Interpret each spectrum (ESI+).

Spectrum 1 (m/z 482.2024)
**Big peaks (>50%)** 202.180 [C11H24NO2+], 401.160 [C22H25O7+ (loss of CH7NO3)], 429.149, 447.165 [C23H27O9+ (loss of H2O + NH3)], 465.180
**Mid-size peaks (10-50%)** 109.065 [C7H9O+], 123.080 [C8H11O+], 135.080 [C9H11O+], 149.096 [C10H13O+], 163.075 [C10H11O2+], 173.096 [C12H13O+], 175.075 [C11H11O2+], 177.091 [C11H13O2+], 205.086 [C12H13O3+], 217.123 [C14H17O2+], 231.101 [C14H15O3+], 243.101 [C15H15O3+], 269.118 [C17H17O3+], 295.133, 299.128 [C18H19O4+], 337.144 [C21H21O4+], 341.138 [C20H21O5+], 355.153 [C21H23O5+], 357.170 [C21H25O5+], 359.148 [C20H23O6+], 365.137 [C22H21O5+], 373.164 [C21H25O6+], 383.149 [C22H23O6+ (loss of CH9NO4)], 385.164 [C22H25O6+ (loss of CH7NO4)], 387.143 [C21H23O7+ (loss of C2H9NO3)], 405.155 [C21H25O8+ (loss of C2H7NO2)], 411.137, 419.128, 419.174, 429.199 [C20H31NO9+•], 464.192 [C23H30NO9+ (loss of H2O)]
Annotation: The ion is C23H32NO10+. Retention 314 s.

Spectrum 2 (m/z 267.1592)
**Big peaks (>50%)** 209.117 [C12H17O3+ (loss of C3H6O)], 267.159 [C15H23O4+ precursor]
**Mid-size peaks (10-50%)** 121.101, 149.096 [C10H13O+], 167.107 [C10H15O2+], 189.127 [C13H17O+ (loss of C2H6O3)], 191.107 [C12H15O2+ (loss of C3H8O2)], 231.138 [C15H19O2+ (loss of 2 H2O)], 249.148 [C15H21O3+ (loss of H2O)]
**Small peaks (<10%)** 93.069, 95.085 [C7H11+], 99.044 [C5H7O2+], 101.060 [C5H9O2+], 105.070 [C8H9+], 107.085 [C8H11+], 109.065 [C7H9O+], 109.101 [C8H13+], 119.085 [C9H11+], 121.065 [C8H9O+], 123.080 [C8H11O+], 125.060 [C7H9O2+], 131.085 [C10H11+], 139.112 [C9H15O+], 145.101 [C11H13+], 147.117 [C11H15+], 161.096 [C11H13O+], 163.112 [C11H15O+], 171.117 [C13H15+ (loss of C2H8O4)], 173.096 [C12H13O+ (loss of C3H10O3)], 179.107 [C11H15O2+ (loss of C4H8O2)], 197.117 [C11H17O3+ (loss of C4H6O)], 203.143 [C14H19O+ (loss of CH2O2 + H2O)], 207.138 [C13H19O2+ (loss of C2H4O2)], 213.127 [C15H17O+ (loss of 3 H2O)], 221.117 [C13H17O3+ (loss of C2H6O)], 249.111
Annotation: The ion is C15H23O4+. Retention 316 s.

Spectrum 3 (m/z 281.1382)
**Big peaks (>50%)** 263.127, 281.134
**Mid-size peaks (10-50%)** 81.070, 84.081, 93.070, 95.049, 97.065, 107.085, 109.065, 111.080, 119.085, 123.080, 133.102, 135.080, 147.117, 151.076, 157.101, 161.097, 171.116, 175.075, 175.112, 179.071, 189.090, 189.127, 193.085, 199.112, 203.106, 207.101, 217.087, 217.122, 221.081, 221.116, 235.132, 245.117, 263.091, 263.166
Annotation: Unassigned. Retention 317 s.

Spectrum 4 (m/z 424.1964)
**Big peaks (>50%)** 343.154 [C20H23O5+ (loss of CH7NO3)], 371.149 [C21H23O6+ (loss of 2 H2O + NH3)], 389.160 [C21H25O7+ (loss of H2O + NH3)], 407.176
**Mid-size peaks (10-50%)** 121.065 [C8H9O+], 177.091 [C11H13O2+], 189.091 [C12H13O2+], 203.107 [C13H15O2+], 215.106 [C14H15O2+], 227.106 [C15H15O2+], 241.123 [C16H17O2+], 255.138 [C17H19O2+], 269.117, 271.133 [C17H19O3+], 279.137 [C19H19O2+], 283.133 [C18H19O3+], 287.128 [C17H19O4+], 297.112 [C18H17O4+], 297.149 [C19H21O3+], 299.164 [C19H23O3+], 301.107, 301.143 [C18H21O4+], 315.122 [C18H19O5+], 315.159 [C19H23O4+], 325.144 [C20H21O4+ (loss of CH9NO4)], 327.160 [C20H23O4+ (loss of CH7NO4)], 329.138 [C19H21O5+ (loss of C2H9NO3)], 343.117 [C19H19O6+ (loss of C2H11NO2)], 347.149 [C19H23O6+ (loss of C2H7NO2)], 353.138 [C21H21O5+ (loss of H9NO3)], 361.127 [C19H21O7+ (loss of C2H9NO)], 361.165 [C20H25O6+ (loss of CH5NO2)], 371.186, 389.121, 406.192, 407.130
Annotation: C21H30NO8+; most likely C21H26O8 as [M+NH4]+. No structure assigned. Retention 317 s.

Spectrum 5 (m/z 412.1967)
**Big peaks (>50%)** 331.154 [C19H23O5+ (loss of CH7NO3)], 359.149 [C20H23O6+ (loss of 2 H2O + NH3)], 377.160 [C20H25O7+ (loss of H2O + NH3)], 395.175
**Mid-size peaks (10-50%)** 99.044 [C5H7O2+], 125.060 [C7H9O2+], 157.101 [C12H13+], 187.111 [C13H15O+], 225.128 [C16H17O+], 229.122 [C15H17O2+], 243.138 [C16H19O2+], 257.118, 267.138 [C18H19O2+], 269.153 [C18H21O2+], 271.133 [C17H19O3+], 285.148 [C18H21O3+], 287.128 [C17H19O4+], 287.164 [C18H23O3+], 289.143 [C17H21O4+], 295.133 [C19H19O3+], 299.128 [C18H19O4+], 303.122 [C17H19O5+], 303.159 [C18H23O4+], 313.143 [C19H21O4+ (loss of CH9NO4)], 315.159 [C19H23O4+ (loss of CH7NO4)], 317.138 [C18H21O5+ (loss of C2H9NO3)], 331.117 [C18H19O6+ (loss of C2H11NO2)], 341.139 [C20H21O5+ (loss of H9NO3)], 349.127 [C18H21O7+ (loss of C2H9NO)], 349.165 [C19H25O6+ (loss of CH5NO2)], 359.111, 359.186, 377.121, 395.131
**Small peaks (<10%)** 201.127 [C14H17O+], 335.150 [C18H23O6+ (loss of C2H7NO2)]
Annotation: C20H30NO8+; most likely C20H26O8 as [M+NH4]+. No structure assigned. Retention 318 s.

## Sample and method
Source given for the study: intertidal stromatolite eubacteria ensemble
Mass spectrometer: Q Exactive
Preparation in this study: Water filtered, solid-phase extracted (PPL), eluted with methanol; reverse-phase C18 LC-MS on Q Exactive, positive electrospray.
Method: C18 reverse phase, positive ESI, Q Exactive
Extract: methanol (100%)
Setting: stromatolite barrage pool
Site: S4
Material: pool water (dissolved organic matter)
Title: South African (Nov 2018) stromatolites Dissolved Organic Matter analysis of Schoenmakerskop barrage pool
